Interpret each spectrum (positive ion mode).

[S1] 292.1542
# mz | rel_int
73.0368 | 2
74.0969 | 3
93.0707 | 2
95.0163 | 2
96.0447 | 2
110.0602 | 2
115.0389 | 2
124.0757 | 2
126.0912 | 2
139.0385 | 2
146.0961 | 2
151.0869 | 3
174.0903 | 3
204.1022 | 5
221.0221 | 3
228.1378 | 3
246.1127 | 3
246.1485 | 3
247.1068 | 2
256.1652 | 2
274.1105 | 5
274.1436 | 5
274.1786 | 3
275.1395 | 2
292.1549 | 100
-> The ion is C16H22NO4+. Observed at 1.6 min.
Peak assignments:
- 74.0969 C4H12N+
- 93.0707 C7H9+
- 96.0447 C5H6NO+
- 110.0602 C6H8NO+
- 115.0389 C5H7O3+
- 124.0757 C7H10NO+
- 126.0912 C7H12NO+
- 139.0385 C7H7O3+
- 146.0961 C10H12N+
- 204.1022 C12H14NO2+
- 228.1378 C15H18NO+
- 246.1127 C14H16NO3+
- 246.1485 C15H20NO2+
- 274.1436 C16H20NO3+
- 292.1549 precursor

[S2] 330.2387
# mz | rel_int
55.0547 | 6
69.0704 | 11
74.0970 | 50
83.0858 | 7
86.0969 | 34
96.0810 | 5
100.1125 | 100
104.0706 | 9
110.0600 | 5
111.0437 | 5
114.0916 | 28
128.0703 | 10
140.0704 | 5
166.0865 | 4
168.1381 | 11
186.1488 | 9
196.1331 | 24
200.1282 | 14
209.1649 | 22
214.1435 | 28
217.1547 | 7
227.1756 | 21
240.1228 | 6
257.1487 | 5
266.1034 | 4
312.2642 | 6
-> Best ion formula, uncertain: C16H32N3O4+. Observed at 1.8 min.
Peak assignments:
- 55.0547 C4H7+
- 69.0704 C5H9+
- 74.0970 C4H12N+
- 83.0858 C6H11+
- 86.0969 C5H12N+
- 96.0810 C6H10N+
- 100.1125 C6H14N+
- 104.0706 C4H10NO2+
- 110.0600 C6H8NO+
- 111.0437 C6H7O2+
- 114.0916 C6H12NO+
- 128.0703 C6H10NO2+
- 140.0704 C7H10NO2+
- 166.0865 C9H12NO2+
- 168.1381 C10H18NO+
- 186.1488 C10H20NO2+
- 196.1331 C11H18NO2+
- 200.1282 C10H18NO3+
- 209.1649 C12H21N2O+
- 214.1435 C11H20NO3+
- 217.1547 C10H21N2O3+
- 227.1756 C12H23N2O2+

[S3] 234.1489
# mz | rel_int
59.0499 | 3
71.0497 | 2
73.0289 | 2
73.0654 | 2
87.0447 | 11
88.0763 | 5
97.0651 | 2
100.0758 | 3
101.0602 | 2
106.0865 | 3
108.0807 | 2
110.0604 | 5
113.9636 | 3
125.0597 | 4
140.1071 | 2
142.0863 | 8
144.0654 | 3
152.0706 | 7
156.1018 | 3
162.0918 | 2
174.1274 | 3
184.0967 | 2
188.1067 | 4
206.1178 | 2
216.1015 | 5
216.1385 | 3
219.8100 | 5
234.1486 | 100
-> The ion is C14H20NO2+. Observed at 1.8 min.
Peak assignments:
- 59.0499 C3H7O+
- 71.0497 C4H7O+
- 73.0289 C3H5O2+
- 73.0654 C4H9O+
- 87.0447 C4H7O2+
- 88.0763 C4H10NO+
- 97.0651 C6H9O+
- 100.0758 C5H10NO+
- 101.0602 C5H9O2+
- 106.0865 C4H12NO2+
- 108.0807 C7H10N+
- 110.0604 C6H8NO+
- 125.0597 C7H9O2+
- 140.1071 C8H14NO+
- 142.0863 C7H12NO2+
- 152.0706 C8H10NO2+
- 156.1018 C8H14NO2+
- 162.0918 C10H12NO+
- 174.1274 C12H16N+
- 188.1067 C12H14NO+
- 206.1178 C12H16NO2+
- 216.1385 C14H18NO+
- 234.1486 precursor

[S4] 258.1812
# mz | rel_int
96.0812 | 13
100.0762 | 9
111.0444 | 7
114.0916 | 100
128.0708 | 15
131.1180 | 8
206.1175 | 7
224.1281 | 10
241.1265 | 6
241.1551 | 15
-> C12H24N3O3+; most likely C12H23N3O3 as [M+H]+. No structure assigned. Observed at 1.7 min.
Possible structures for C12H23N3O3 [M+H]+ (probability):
- NC(=O)CCCCCNC(=O)CCCCC(N)=O (in silico), p=18%
- something else, p=82%
Peak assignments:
- 96.0812 C6H10N+
- 100.0762 C5H10NO+
- 111.0444 C6H7O2+
- 114.0916 C6H12NO+
- 128.0708 C6H10NO2+
- 131.1180 C6H15N2O+
- 241.1551 C12H21N2O3+

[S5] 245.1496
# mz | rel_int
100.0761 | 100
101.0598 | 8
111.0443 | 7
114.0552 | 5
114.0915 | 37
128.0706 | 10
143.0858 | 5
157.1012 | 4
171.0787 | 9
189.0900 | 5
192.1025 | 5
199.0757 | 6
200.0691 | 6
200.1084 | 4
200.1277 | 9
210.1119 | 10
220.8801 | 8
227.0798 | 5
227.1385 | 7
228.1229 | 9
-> The ion is C11H21N2O4+. Observed at 1.8 min.
Peak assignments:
- 100.0761 C5H10NO+
- 101.0598 C5H9O2+
- 111.0443 C6H7O2+
- 114.0552 C5H8NO2+
- 114.0915 C6H12NO+
- 128.0706 C6H10NO2+
- 192.1025 C11H14NO2+
- 200.1277 C10H18NO3+
- 227.1385 C11H19N2O3+
- 228.1229 C11H18NO4+

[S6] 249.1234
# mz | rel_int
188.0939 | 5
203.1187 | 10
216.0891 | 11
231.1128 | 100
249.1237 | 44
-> The ion is C13H17N2O3+. Observed at 1.8 min.
Peak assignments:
- 203.1187 C12H15N2O+
- 216.0891 C12H12N2O2+•
- 231.1128 C13H15N2O2+
- 249.1237 precursor

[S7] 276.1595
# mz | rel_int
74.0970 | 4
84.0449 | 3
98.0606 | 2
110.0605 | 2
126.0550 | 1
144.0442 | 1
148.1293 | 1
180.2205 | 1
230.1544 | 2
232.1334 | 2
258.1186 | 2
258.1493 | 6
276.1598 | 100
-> The ion is C16H22NO3+. Observed at 1.6 min.
Peak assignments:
- 74.0970 C4H12N+
- 84.0449 C4H6NO+
- 98.0606 C5H8NO+
- 110.0605 C6H8NO+
- 126.0550 C6H8NO2+
- 144.0442 C9H6NO+
- 230.1544 C15H20NO+
- 232.1334 C14H18NO2+
- 258.1493 C16H20NO2+
- 276.1598 precursor

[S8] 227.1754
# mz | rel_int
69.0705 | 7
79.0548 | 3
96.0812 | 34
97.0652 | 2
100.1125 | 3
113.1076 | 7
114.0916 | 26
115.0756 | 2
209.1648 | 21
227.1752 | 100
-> The ion is C12H23N2O2+. Observed at 1.9 min.
Peak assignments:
- 69.0705 C5H9+
- 79.0548 C6H7+
- 96.0812 C6H10N+
- 97.0652 C6H9O+
- 100.1125 C6H14N+
- 113.1076 C6H13N2+
- 114.0916 C6H12NO+
- 115.0756 C6H11O2+
- 209.1648 C12H21N2O+
- 227.1752 precursor

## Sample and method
Source given for the study: environmental samples
Acquired on: Q Exactive
Sample: setting: shipboard incubation experiment; method: LC-MS/MS positive mode, Q Exactive; material: seawater dissolved organic matter (PPL extract)
Title: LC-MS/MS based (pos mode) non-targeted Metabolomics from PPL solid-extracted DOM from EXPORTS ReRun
Tags: dom, EXPORTS, Marine Metabolomics
MassIVE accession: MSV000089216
